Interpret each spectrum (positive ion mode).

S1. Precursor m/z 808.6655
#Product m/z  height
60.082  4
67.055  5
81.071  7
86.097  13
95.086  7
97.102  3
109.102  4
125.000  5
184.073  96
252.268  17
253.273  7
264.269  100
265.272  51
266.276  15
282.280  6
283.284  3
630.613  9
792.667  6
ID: Fragments are those of a hexosylceramide. Mass fits HexCer 18:1;O2/24:2, C48H89NO8, as [M+H]+. Double-bond positions are not determined. It comes off at 22.6 min.
Peaks:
  67.055 = C5H7+
  81.071 = C6H9+
  95.086 = C7H11+
  264.269 = C18H34N+
  282.280 = C18H36NO+

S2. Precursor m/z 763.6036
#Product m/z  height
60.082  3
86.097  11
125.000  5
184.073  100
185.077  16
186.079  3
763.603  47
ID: Unassigned. It comes off at 22.8 min.

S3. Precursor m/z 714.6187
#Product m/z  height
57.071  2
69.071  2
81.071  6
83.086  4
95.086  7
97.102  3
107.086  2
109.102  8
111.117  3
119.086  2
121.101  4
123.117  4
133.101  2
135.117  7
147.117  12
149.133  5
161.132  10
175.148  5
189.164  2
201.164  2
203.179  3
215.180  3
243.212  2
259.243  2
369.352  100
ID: cholesteryl ester; CE 22:6; C49H76O2; [M+NH4]+. It comes off at 22.7 min.
Peaks:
  81.071 = C6H9+
  95.086 = C7H11+
  109.102 = C8H13+
  123.117 = C9H15+
  135.117 = C10H15+
  147.117 = C11H15+
  149.133 = C11H17+
  161.132 = C12H17+
  175.148 = C13H19+
  369.352 = C27H45+

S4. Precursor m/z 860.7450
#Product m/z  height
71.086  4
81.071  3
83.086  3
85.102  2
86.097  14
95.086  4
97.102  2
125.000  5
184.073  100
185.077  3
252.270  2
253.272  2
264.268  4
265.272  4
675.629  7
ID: Level 3: PC O-42:0 | C50H102NO7P | [M+H]+. It comes off at 22.5 min.
Peaks:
  71.086 = C5H11+
  86.097 = C5H12N+
  95.086 = C7H11+
  125.000 = C2H6O4P+

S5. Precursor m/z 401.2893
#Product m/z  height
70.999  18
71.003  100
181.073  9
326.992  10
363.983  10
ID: Unassigned. It comes off at 22.6 min.

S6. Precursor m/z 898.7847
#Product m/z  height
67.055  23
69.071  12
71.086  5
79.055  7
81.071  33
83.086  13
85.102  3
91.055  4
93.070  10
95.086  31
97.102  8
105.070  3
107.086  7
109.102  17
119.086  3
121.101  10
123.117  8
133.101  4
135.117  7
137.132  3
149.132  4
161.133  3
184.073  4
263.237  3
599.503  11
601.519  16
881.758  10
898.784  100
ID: [M+NH4]+ of TG 54:5, C57H100O6 (rule-based lipid annotation). Only the total of carbons and double bonds is known. It comes off at 22.6 min.
Peaks:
  67.055 = C5H7+
  69.071 = C5H9+
  71.086 = C5H11+
  79.055 = C6H7+
  81.071 = C6H9+
  83.086 = C6H11+
  85.102 = C6H13+
  91.055 = C7H7+
  93.070 = C7H9+
  95.086 = C7H11+
  97.102 = C7H13+
  105.070 = C8H9+
  107.086 = C8H11+
  109.102 = C8H13+
  119.086 = C9H11+
  121.101 = C9H13+
  123.117 = C9H15+
  133.101 = C10H13+
  135.117 = C10H15+
  137.132 = C10H17+
  149.132 = C11H17+
  161.133 = C12H17+
  599.503 = C39H67O4+
  898.784 = C57H104NO6+ (precursor)

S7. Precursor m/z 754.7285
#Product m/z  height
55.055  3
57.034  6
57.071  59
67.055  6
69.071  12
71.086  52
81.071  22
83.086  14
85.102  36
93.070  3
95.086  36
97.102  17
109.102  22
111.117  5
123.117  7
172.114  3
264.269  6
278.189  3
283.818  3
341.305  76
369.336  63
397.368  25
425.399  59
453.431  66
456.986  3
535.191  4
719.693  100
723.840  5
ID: [M+NH4]+ of DG 44:0, C47H92O5 (rule-based lipid annotation). It comes off at 22.7 min.
Peaks:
  57.034 = C3H5O+
  57.071 = C4H9+
  67.055 = C5H7+
  69.071 = C5H9+
  71.086 = C5H11+
  81.071 = C6H9+
  83.086 = C6H11+
  85.102 = C6H13+
  95.086 = C7H11+
  97.102 = C7H13+
  109.102 = C8H13+
  111.117 = C8H15+
  123.117 = C9H15+
  264.269 = C18H34N+
  341.305 = C21H41O3+
  397.368 = C25H49O3+
  425.399 = C27H53O3+
  453.431 = C29H57O3+
  719.693 = C47H91O4+ loss of H2O + NH3

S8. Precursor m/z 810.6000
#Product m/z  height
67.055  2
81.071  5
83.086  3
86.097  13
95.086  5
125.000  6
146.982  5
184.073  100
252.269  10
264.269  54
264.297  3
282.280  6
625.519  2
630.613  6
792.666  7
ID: [M+H]+ of PC 38:4, C46H84NO8P. (p = 0.94). It comes off at 22.8 min.
Peaks:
  81.071 = C6H9+
  86.097 = C5H12N+
  95.086 = C7H11+
  125.000 = C2H6O4P+
  252.269 = C17H34N+
  264.269 = C18H34N+
  282.280 = C18H36NO+

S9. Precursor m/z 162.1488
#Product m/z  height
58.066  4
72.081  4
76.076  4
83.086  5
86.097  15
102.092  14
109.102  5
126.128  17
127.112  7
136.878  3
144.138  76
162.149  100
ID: Composition C8H20NO2+; not identified further. (p = 0.99). It comes off at 22.6 min.
Peaks:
  58.066 = C3H8N+
  72.081 = C4H10N+ loss of C4H10O2
  76.076 = C3H10NO+ loss of C5H10O
  83.086 = C6H11+ loss of C2H9NO2
  86.097 = C5H12N+ loss of C3H8O2
  102.092 = C5H12NO+ loss of C3H8O
  109.102 = C8H13+ loss of 2 H2O + NH3
  126.128 = C8H16N+ loss of 2 H2O
  127.112 = C8H15O+ loss of H2O + NH3
  144.138 = C8H18NO+ loss of H2O
  162.149 = C8H20NO2+ (precursor)

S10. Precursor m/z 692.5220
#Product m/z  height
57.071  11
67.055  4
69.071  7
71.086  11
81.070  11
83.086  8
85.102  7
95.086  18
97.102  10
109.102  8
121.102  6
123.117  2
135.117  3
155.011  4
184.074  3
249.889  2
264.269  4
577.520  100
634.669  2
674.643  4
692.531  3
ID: Composition C37H75NO8P+; not identified further. Likely class: Glycerophospholipids. (p = 1.00). It comes off at 22.9 min.
Peaks:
  57.071 = C4H9+
  69.071 = C5H9+
  71.086 = C5H11+
  81.070 = C6H9+
  83.086 = C6H11+
  85.102 = C6H13+
  95.086 = C7H11+
  97.102 = C7H13+
  109.102 = C8H13+
  121.102 = C9H13+
  692.531 = C37H75NO8P+ (precursor)

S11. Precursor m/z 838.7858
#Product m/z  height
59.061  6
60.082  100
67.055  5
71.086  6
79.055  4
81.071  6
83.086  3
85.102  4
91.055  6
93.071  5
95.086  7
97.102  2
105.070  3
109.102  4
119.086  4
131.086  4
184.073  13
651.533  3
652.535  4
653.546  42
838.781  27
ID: Composition C52H104NO6+; not identified further. Likely class: Glycerolipids. (p = 0.96). It comes off at 22.9 min.
Peaks:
  67.055 = C5H7+
  71.086 = C5H11+
  79.055 = C6H7+
  81.071 = C6H9+
  91.055 = C7H7+
  93.071 = C7H9+
  95.086 = C7H11+
  838.781 = C52H104NO6+ (precursor)

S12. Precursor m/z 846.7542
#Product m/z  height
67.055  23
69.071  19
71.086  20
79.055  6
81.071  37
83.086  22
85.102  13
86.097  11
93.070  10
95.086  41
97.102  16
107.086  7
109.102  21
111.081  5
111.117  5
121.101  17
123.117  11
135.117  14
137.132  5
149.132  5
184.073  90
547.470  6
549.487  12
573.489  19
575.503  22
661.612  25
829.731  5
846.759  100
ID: Formula only (level 4): ion C53H100NO6+; adduct uncertain. It comes off at 22.6 min.
Peaks:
  67.055 = C5H7+
  69.071 = C5H9+
  71.086 = C5H11+
  79.055 = C6H7+
  81.071 = C6H9+
  83.086 = C6H11+
  85.102 = C6H13+
  86.097 = C5H12N+
  93.070 = C7H9+
  95.086 = C7H11+
  97.102 = C7H13+
  107.086 = C8H11+
  109.102 = C8H13+
  111.081 = C7H11O+
  111.117 = C8H15+
  121.101 = C9H13+
  123.117 = C9H15+
  135.117 = C10H15+
  137.132 = C10H17+
  149.132 = C11H17+
  573.489 = C37H65O4+
  575.503 = C37H67O4+
  829.731 = C53H97O6+ loss of NH3
  846.759 = C53H100NO6+ (precursor)

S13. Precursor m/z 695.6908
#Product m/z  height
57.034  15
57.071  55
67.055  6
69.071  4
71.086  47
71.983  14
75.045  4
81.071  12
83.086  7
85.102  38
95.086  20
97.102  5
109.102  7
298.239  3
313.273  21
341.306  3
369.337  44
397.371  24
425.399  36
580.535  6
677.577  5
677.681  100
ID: Composition C45H91O4+; not identified further. Likely class: Glycerolipids. (p = 0.99). It comes off at 22.8 min.
Peaks:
  57.034 = C3H5O+
  57.071 = C4H9+
  67.055 = C5H7+
  71.086 = C5H11+
  81.071 = C6H9+
  83.086 = C6H11+
  85.102 = C6H13+
  95.086 = C7H11+
  97.102 = C7H13+
  109.102 = C8H13+
  369.337 = C23H45O3+
  425.399 = C27H53O3+
  677.681 = C45H89O3+ loss of H2O

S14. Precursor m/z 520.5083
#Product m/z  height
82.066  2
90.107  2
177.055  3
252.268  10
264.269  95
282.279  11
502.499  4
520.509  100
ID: Composition C34H66NO2+; not identified further. Likely class: Sphingolipids. (p = 1.00). It comes off at 22.6 min.
Peaks:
  264.269 = C18H34N+
  282.279 = C18H36NO+
  520.509 = C34H66NO2+ (precursor)

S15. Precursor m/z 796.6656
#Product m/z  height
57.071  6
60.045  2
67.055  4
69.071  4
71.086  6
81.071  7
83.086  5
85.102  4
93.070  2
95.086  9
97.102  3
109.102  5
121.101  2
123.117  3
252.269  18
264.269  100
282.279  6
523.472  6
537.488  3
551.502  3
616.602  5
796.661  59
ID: Lipid: HexCer 18:1;O2/23:1 (C47H89NO8, [M+H]+). It comes off at 22.8 min.
Peaks:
  57.071 = C4H9+
  67.055 = C5H7+
  71.086 = C5H11+
  81.071 = C6H9+
  83.086 = C6H11+
  95.086 = C7H11+
  109.102 = C8H13+
  252.269 = C17H34N+
  264.269 = C18H34N+
  282.279 = C18H36NO+
  523.472 = C33H63O4+
  796.661 = C47H90NO8+ (precursor)

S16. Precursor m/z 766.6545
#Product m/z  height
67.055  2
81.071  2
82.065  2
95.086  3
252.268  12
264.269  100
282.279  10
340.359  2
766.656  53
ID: Likely formula C46H89NO8 ([M+H-H2O]+, ion C46H88NO7+). (p = 0.97). It comes off at 22.7 min.
Peaks:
  264.269 = C18H34N+
  282.279 = C18H36NO+
  766.656 = C46H88NO7+ (precursor)

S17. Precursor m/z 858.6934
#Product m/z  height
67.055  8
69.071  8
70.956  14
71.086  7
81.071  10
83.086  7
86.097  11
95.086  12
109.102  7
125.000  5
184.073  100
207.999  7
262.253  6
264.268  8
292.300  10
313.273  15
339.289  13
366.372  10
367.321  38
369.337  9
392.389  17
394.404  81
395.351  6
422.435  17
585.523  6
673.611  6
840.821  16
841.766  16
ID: Lipid: PC 41:1 (C49H96NO8P, [M+H]+). It comes off at 22.8 min.
Peaks:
  67.055 = C5H7+
  69.071 = C5H9+
  71.086 = C5H11+
  81.071 = C6H9+
  83.086 = C6H11+
  86.097 = C5H12N+
  95.086 = C7H11+
  109.102 = C8H13+
  125.000 = C2H6O4P+
  292.300 = C20H38N+
  367.321 = C23H43O3+
  369.337 = C23H45O3+
  392.389 = C26H50NO+

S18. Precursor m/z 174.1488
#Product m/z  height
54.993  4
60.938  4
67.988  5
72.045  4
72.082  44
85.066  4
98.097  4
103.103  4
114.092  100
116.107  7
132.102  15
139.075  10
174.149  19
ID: Likely formula C9H19NO2 ([M+H]+, ion C9H20NO2+). (p = 0.97). It comes off at 22.7 min.
Ranked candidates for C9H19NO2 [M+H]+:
  CC(=O)CC(C)NC(C)(C)CO (in silico) 14%
  other 86%
Peaks:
  72.045 = C3H6NO+
  72.082 = C4H10N+
  85.066 = C5H9O+ loss of C4H11NO
  114.092 = C6H12NO+ loss of C3H8O
  116.107 = C6H14NO+ loss of C3H6O
  132.102 = C6H14NO2+ loss of C3H6
  174.149 = C9H20NO2+ (precursor)

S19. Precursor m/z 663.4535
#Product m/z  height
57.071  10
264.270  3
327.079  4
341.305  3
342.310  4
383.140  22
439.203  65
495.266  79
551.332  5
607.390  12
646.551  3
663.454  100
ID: Unknown. It comes off at 22.7 min.

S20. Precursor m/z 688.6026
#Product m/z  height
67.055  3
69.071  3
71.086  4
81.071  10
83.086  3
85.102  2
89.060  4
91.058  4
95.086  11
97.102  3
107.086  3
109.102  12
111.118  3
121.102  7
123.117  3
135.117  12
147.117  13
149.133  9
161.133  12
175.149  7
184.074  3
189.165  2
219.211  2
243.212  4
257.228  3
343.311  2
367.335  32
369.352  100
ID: cholesteryl ester; CE 20:5; C47H74O2; [M+NH4]+. It comes off at 22.6 min.
Peaks:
  71.086 = C5H11+
  81.071 = C6H9+
  95.086 = C7H11+
  109.102 = C8H13+
  121.102 = C9H13+
  135.117 = C10H15+
  147.117 = C11H15+
  149.133 = C11H17+
  161.133 = C12H17+
  175.149 = C13H19+
  243.212 = C18H27+
  369.352 = C27H45+

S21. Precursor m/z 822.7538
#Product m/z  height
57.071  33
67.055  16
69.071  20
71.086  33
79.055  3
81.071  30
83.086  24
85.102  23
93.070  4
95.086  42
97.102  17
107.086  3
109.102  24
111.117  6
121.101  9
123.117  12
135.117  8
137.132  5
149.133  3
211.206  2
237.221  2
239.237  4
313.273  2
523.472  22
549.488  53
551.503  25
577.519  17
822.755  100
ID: Level 3: TG 48:1 | C51H96O6 | [M+NH4]+. It comes off at 22.9 min.
Peaks:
  57.071 = C4H9+
  67.055 = C5H7+
  69.071 = C5H9+
  71.086 = C5H11+
  79.055 = C6H7+
  81.071 = C6H9+
  83.086 = C6H11+
  85.102 = C6H13+
  93.070 = C7H9+
  95.086 = C7H11+
  97.102 = C7H13+
  107.086 = C8H11+
  109.102 = C8H13+
  111.117 = C8H15+
  121.101 = C9H13+
  123.117 = C9H15+
  135.117 = C10H15+
  137.132 = C10H17+
  149.133 = C11H17+
  523.472 = C33H63O4+
  549.488 = C35H65O4+
  551.503 = C35H67O4+
  822.755 = C51H100NO6+ (precursor)

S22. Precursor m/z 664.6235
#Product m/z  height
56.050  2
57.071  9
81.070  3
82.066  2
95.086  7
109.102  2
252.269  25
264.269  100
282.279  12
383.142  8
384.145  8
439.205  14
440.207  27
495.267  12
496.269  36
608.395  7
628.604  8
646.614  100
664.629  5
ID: Likely formula C42H81NO4 ([M+H]+, ion C42H82NO4+). Likely class: Fatty Acyls. (p = 0.97). It comes off at 22.5 min.
Peaks:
  57.071 = C4H9+
  95.086 = C7H11+
  252.269 = C17H34N+
  264.269 = C18H34N+
  282.279 = C18H36NO+
  628.604 = C42H78NO2+ loss of 2 H2O
  646.614 = C42H80NO3+ loss of H2O
  664.629 = C42H82NO4+ (precursor)

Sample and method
Organism: Mus musculus
MS platform: Q Exactive
Extract: chloroform lipid extract, 3x diluted
Method: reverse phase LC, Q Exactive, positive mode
Genotype: wild type
Material: whole brain
Title: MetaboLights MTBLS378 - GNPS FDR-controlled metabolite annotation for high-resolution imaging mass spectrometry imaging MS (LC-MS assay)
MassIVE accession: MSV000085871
